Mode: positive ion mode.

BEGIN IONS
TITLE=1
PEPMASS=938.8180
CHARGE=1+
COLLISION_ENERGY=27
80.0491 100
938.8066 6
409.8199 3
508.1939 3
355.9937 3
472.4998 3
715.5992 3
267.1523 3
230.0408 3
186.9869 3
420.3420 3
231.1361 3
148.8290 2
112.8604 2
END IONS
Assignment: The ion is C58H109NNaO6+. Another ion of the same compound would help confirm this. Retention 15.4 min.
Assigned peaks: 80.0491 = C5H6N+; 938.8066 = precursor

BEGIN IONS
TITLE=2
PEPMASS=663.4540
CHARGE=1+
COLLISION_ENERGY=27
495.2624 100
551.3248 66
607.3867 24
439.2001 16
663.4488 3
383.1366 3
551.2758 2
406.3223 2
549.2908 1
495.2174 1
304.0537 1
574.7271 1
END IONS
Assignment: C42H63O4P, seen as [M+H]+. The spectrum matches Tris(2,4-di-tert-butylphenyl)phosphate, CC(C)(C)c1ccc(OP(=O)(Oc2ccc(C(C)(C)C)cc2C(C)(C)C)Oc2ccc(C(C)(C)C)cc2C(C)(C)C)c(C(C)(C)C)c1 (MSI level 2). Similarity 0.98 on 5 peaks. Retention 15.4 min.
Assigned peaks: 439.2001 = C26H32O4P+; 495.2624 = C30H40O4P+; 551.3248 = C34H48O4P+; 607.3867 = C38H56O4P+; 663.4488 = precursor

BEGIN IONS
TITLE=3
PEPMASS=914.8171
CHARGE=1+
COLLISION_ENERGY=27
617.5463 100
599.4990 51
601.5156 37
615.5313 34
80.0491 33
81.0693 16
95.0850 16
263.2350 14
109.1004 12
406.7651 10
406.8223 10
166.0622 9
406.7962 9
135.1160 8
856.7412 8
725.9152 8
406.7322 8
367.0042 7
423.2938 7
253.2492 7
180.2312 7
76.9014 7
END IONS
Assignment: The ion is C58H108NO6+. Retention 15.4 min.
Assigned peaks: 81.0693 = C6H9+; 95.0850 = C7H11+; 109.1004 = C8H13+; 135.1160 = C10H15+; 263.2350 = C18H31O+; 599.4990 = C39H67O4+; 601.5156 = C39H69O4+; 615.5313 = C40H71O4+; 617.5463 = C40H73O4+

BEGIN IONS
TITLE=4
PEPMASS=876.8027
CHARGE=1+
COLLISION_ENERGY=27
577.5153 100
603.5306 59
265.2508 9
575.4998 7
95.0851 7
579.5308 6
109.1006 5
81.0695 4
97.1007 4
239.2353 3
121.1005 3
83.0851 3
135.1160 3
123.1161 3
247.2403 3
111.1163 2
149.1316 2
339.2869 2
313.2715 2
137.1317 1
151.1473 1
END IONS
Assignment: triacylglycerol; TG 52:2; C55H102O6; [M+NH4]+. Only the total of carbons and double bonds is known. Retention 15.5 min.
Assigned peaks: 95.0851 = C7H11+; 109.1006 = C8H13+; 265.2508 = C18H33O+; 575.4998 = C37H67O4+; 577.5153 = C37H69O4+; 579.5308 = C37H71O4+; 603.5306 = C39H71O4+

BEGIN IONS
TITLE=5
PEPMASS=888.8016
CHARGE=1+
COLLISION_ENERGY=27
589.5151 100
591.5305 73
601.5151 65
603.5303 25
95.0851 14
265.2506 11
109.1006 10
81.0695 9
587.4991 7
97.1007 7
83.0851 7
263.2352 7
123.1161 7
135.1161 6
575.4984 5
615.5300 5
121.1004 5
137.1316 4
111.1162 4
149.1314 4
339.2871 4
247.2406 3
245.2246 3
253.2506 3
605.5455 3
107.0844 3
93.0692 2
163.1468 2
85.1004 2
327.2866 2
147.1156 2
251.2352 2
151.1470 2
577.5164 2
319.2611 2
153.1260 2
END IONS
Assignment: [M+NH4]+ of TG 53:3, C56H102O6 (rule-based lipid annotation). Retention 15.4 min.
Assigned peaks: 81.0695 = C6H9+; 83.0851 = C6H11+; 95.0851 = C7H11+; 97.1007 = C7H13+; 109.1006 = C8H13+; 121.1004 = C9H13+; 123.1161 = C9H15+; 135.1161 = C10H15+; 137.1316 = C10H17+; 263.2352 = C18H31O+; 265.2506 = C18H33O+; 575.4984 = C37H67O4+; 587.4991 = C38H67O4+; 589.5151 = C38H69O4+; 591.5305 = C38H71O4+; 601.5151 = C39H69O4+; 603.5303 = C39H71O4+; 615.5300 = C40H71O4+

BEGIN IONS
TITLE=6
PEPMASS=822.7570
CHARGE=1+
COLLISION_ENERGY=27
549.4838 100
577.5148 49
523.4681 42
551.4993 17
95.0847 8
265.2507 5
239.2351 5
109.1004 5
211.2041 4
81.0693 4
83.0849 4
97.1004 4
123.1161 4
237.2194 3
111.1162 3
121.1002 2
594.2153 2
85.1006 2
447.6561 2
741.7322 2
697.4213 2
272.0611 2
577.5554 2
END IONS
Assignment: Lipid: TG 48:1 (C51H96O6, [M+NH4]+). Retention 15.5 min.
Assigned peaks: 81.0693 = C6H9+; 95.0847 = C7H11+; 109.1004 = C8H13+; 211.2041 = C14H27O+; 239.2351 = C16H31O+; 265.2507 = C18H33O+; 523.4681 = C33H63O4+; 549.4838 = C35H65O4+; 551.4993 = C35H67O4+; 577.5148 = C37H69O4+

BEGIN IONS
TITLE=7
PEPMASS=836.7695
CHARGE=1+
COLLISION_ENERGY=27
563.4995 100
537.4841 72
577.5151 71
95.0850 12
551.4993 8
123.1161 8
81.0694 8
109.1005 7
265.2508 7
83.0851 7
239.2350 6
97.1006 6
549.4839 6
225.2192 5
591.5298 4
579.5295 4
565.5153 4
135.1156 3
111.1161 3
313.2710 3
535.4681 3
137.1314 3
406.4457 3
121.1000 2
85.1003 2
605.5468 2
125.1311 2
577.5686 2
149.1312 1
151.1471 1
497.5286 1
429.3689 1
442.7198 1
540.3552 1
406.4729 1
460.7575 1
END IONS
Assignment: Lipid: TG 49:1 (C52H98O6, [M+NH4]+). Retention 15.4 min.
Assigned peaks: 81.0694 = C6H9+; 83.0851 = C6H11+; 95.0850 = C7H11+; 97.1006 = C7H13+; 109.1005 = C8H13+; 123.1161 = C9H15+; 225.2192 = C15H29O+; 239.2350 = C16H31O+; 265.2508 = C18H33O+; 537.4841 = C34H65O4+; 549.4839 = C35H65O4+; 551.4993 = C35H67O4+; 563.4995 = C36H67O4+; 577.5151 = C37H69O4+; 579.5295 = C37H71O4+; 591.5298 = C38H71O4+

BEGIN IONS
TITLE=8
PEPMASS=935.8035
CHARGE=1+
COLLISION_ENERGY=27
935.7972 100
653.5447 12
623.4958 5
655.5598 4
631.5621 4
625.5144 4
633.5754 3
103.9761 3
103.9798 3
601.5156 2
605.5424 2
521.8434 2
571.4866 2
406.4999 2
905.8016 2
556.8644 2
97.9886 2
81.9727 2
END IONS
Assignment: Ion formula probably C59H108NaO6+. Retention 15.4 min.
Assigned peaks: 605.5424 = C37H74NaO4+; 623.4958 = C39H68NaO4+; 935.7972 = precursor

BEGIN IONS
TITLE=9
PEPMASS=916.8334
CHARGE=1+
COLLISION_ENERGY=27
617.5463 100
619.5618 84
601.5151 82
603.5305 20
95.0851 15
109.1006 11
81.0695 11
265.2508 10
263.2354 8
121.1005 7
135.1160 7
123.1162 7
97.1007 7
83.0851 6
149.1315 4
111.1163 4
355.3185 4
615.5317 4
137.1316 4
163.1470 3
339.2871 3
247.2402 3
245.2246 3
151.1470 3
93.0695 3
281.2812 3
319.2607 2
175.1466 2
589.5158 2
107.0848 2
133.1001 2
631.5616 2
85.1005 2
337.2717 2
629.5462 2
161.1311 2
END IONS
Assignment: Level 3: TG 55:3 | C58H106O6 | [M+NH4]+. Sum composition; the individual chains are not resolved. Retention 15.4 min.
Assigned peaks: 81.0695 = C6H9+; 83.0851 = C6H11+; 95.0851 = C7H11+; 97.1007 = C7H13+; 109.1006 = C8H13+; 111.1163 = C8H15+; 121.1005 = C9H13+; 123.1162 = C9H15+; 135.1160 = C10H15+; 149.1315 = C11H17+; 263.2354 = C18H31O+; 265.2508 = C18H33O+; 355.3185 = C22H43O3+; 601.5151 = C39H69O4+; 603.5305 = C39H71O4+; 617.5463 = C40H73O4+; 619.5618 = C40H75O4+

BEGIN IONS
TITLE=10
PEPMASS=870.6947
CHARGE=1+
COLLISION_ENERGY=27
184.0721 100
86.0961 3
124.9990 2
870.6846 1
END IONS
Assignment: Likely formula C50H96NO8P ([M+H]+, ion C50H97NO8P+). Retention 15.5 min.
Assigned peaks: 184.0721 = C5H15NO4P+; 870.6846 = precursor

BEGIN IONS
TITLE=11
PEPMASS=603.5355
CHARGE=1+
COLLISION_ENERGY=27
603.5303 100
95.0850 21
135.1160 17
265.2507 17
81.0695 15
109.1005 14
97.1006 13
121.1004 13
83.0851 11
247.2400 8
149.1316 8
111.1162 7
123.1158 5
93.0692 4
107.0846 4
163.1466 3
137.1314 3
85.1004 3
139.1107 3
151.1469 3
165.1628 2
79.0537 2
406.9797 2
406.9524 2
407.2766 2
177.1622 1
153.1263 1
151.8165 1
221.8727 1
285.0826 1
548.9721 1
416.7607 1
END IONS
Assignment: The ion is C39H71O4+. Class: Glycerolipids. Retention 15.3 min.
Assigned peaks: 79.0537 = C6H7+; 81.0695 = C6H9+; 83.0851 = C6H11+; 85.1004 = C6H13+; 93.0692 = C7H9+; 95.0850 = C7H11+; 97.1006 = C7H13+; 107.0846 = C8H11+; 109.1005 = C8H13+; 111.1162 = C8H15+; 121.1004 = C9H13+; 123.1158 = C9H15+; 135.1160 = C10H15+; 137.1314 = C10H17+; 139.1107 = C9H15O+; 149.1316 = C11H17+; 151.1469 = C11H19+; 153.1263 = C10H17O+; 163.1466 = C12H19+; 165.1628 = C12H21+; 177.1622 = C13H21+; 247.2400 = C18H31+; 265.2507 = C18H33O+; 603.5303 = precursor

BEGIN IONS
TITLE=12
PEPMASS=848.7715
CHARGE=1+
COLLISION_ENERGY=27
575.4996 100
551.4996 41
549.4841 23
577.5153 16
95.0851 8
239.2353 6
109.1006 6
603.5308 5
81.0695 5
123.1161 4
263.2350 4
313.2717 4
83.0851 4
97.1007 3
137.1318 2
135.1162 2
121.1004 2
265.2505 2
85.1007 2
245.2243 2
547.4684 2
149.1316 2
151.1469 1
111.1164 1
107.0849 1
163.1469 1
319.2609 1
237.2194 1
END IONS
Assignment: [M+NH4]+ of TG 50:2, C53H98O6 (rule-based lipid annotation). Only the total of carbons and double bonds is known. Retention 15.4 min.
Assigned peaks: 81.0695 = C6H9+; 95.0851 = C7H11+; 109.1006 = C8H13+; 123.1161 = C9H15+; 239.2353 = C16H31O+; 263.2350 = C18H31O+; 549.4841 = C35H65O4+; 551.4996 = C35H67O4+; 575.4996 = C37H67O4+; 577.5153 = C37H69O4+; 603.5308 = C39H71O4+

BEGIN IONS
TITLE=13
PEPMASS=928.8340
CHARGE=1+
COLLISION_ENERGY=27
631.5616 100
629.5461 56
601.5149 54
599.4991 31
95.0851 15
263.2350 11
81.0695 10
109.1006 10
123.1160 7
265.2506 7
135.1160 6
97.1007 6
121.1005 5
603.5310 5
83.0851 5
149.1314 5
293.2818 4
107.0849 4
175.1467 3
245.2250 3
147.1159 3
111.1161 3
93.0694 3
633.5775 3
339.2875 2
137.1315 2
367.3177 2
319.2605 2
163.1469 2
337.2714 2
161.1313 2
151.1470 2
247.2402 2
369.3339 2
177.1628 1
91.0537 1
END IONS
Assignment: Lipid: TG 56:4 (C59H106O6, [M+NH4]+). Retention 15.4 min.
Assigned peaks: 81.0695 = C6H9+; 83.0851 = C6H11+; 95.0851 = C7H11+; 97.1007 = C7H13+; 109.1006 = C8H13+; 121.1005 = C9H13+; 123.1160 = C9H15+; 135.1160 = C10H15+; 149.1314 = C11H17+; 263.2350 = C18H31O+; 265.2506 = C18H33O+; 293.2818 = C20H37O+; 599.4991 = C39H67O4+; 601.5149 = C39H69O4+; 603.5310 = C39H71O4+; 629.5461 = C41H73O4+; 631.5616 = C41H75O4+

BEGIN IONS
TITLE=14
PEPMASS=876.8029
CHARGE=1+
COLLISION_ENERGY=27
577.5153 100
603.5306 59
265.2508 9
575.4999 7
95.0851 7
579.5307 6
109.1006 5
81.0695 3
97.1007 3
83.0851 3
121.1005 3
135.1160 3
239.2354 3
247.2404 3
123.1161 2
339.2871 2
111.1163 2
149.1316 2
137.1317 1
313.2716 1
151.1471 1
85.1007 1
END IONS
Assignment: triacylglycerol; TG 52:2; C55H102O6; [M+NH4]+. Only the total of carbons and double bonds is known. Retention 15.3 min.
Assigned peaks: 95.0851 = C7H11+; 109.1006 = C8H13+; 265.2508 = C18H33O+; 575.4999 = C37H67O4+; 577.5153 = C37H69O4+; 579.5307 = C37H71O4+; 603.5306 = C39H71O4+

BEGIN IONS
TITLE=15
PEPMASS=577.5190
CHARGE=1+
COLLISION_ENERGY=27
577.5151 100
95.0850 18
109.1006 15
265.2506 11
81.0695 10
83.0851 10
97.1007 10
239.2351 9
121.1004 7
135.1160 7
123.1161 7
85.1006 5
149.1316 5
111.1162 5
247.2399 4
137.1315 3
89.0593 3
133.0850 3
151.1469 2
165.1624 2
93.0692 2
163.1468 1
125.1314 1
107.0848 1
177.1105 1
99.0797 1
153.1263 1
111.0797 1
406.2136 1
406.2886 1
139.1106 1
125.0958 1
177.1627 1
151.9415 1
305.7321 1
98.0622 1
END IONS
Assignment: The ion is C37H69O4+. Class: Glycerolipids. Retention 15.4 min.
Assigned peaks: 81.0695 = C6H9+; 83.0851 = C6H11+; 85.1006 = C6H13+; 93.0692 = C7H9+; 95.0850 = C7H11+; 97.1007 = C7H13+; 99.0797 = C6H11O+; 107.0848 = C8H11+; 109.1006 = C8H13+; 111.0797 = C7H11O+; 111.1162 = C8H15+; 121.1004 = C9H13+; 123.1161 = C9H15+; 125.1314 = C9H17+; 135.1160 = C10H15+; 137.1315 = C10H17+; 139.1106 = C9H15O+; 149.1316 = C11H17+; 151.1469 = C11H19+; 153.1263 = C10H17O+; 163.1468 = C12H19+; 165.1624 = C12H21+; 239.2351 = C16H31O+; 247.2399 = C18H31+; 265.2506 = C18H33O+; 577.5151 = precursor

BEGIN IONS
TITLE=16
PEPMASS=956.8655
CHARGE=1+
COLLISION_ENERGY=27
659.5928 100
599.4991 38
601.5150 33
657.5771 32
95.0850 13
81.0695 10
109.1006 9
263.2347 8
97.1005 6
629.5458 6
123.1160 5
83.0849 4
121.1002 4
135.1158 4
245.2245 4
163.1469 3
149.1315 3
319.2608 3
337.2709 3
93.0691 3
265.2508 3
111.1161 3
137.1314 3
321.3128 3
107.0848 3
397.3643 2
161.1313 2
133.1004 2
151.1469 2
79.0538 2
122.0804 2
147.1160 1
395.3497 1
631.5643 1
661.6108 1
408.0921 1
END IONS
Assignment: Lipid: TG 58:4 (C61H110O6, [M+NH4]+). Retention 15.4 min.
Assigned peaks: 81.0695 = C6H9+; 83.0849 = C6H11+; 95.0850 = C7H11+; 97.1005 = C7H13+; 109.1006 = C8H13+; 121.1002 = C9H13+; 123.1160 = C9H15+; 263.2347 = C18H31O+; 599.4991 = C39H67O4+; 601.5150 = C39H69O4+; 629.5458 = C41H73O4+; 657.5771 = C43H77O4+; 659.5928 = C43H79O4+

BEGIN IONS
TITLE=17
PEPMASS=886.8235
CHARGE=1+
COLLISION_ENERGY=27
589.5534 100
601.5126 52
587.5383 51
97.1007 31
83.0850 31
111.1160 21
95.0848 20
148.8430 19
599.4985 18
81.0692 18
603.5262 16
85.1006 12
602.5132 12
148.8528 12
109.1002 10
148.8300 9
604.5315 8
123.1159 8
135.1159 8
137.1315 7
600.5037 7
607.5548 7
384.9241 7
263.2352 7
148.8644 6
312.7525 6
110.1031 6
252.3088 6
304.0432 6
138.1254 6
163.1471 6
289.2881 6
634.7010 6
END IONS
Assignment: Likely formula C57H104O5 ([M+NH4]+, ion C57H108NO5+). Class: Glycerolipids. Retention 15.4 min.
Assigned peaks: 81.0692 = C6H9+; 83.0850 = C6H11+; 85.1006 = C6H13+; 95.0848 = C7H11+; 97.1007 = C7H13+; 109.1002 = C8H13+; 111.1160 = C8H15+; 123.1159 = C9H15+; 135.1159 = C10H15+; 137.1315 = C10H17+; 163.1471 = C12H19+; 263.2352 = C18H31O+; 289.2881 = C21H37+; 587.5383 = C39H71O3+; 589.5534 = C39H73O3+

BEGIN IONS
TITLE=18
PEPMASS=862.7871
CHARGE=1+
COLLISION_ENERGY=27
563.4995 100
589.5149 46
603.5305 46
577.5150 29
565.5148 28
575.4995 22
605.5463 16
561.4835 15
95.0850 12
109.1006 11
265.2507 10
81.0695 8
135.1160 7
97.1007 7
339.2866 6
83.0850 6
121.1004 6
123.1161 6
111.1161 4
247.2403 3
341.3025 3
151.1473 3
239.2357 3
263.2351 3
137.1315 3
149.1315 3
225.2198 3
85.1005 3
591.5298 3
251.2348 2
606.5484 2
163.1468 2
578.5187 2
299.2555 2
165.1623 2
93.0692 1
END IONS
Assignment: Lipid: TG 51:2 (C54H100O6, [M+NH4]+). Retention 15.4 min.
Assigned peaks: 81.0695 = C6H9+; 83.0850 = C6H11+; 95.0850 = C7H11+; 97.1007 = C7H13+; 109.1006 = C8H13+; 111.1161 = C8H15+; 121.1004 = C9H13+; 123.1161 = C9H15+; 135.1160 = C10H15+; 265.2507 = C18H33O+; 339.2866 = C21H39O3+; 561.4835 = C36H65O4+; 563.4995 = C36H67O4+; 565.5148 = C36H69O4+; 575.4995 = C37H67O4+; 577.5150 = C37H69O4+; 589.5149 = C38H69O4+; 603.5305 = C39H71O4+; 605.5463 = C39H73O4+

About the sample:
Species: Helicoverpa armigera
Mass spectrometer: Thermo Fusion Tribrid Orbitrap
Study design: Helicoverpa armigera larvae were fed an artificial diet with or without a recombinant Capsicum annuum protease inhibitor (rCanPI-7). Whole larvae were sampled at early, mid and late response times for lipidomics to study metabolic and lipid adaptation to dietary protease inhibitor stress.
This injection: method: positive mode; material: whole larvae; time: late response (48 h); medium: artificial diet; treatment: artificial diet (control)
Project: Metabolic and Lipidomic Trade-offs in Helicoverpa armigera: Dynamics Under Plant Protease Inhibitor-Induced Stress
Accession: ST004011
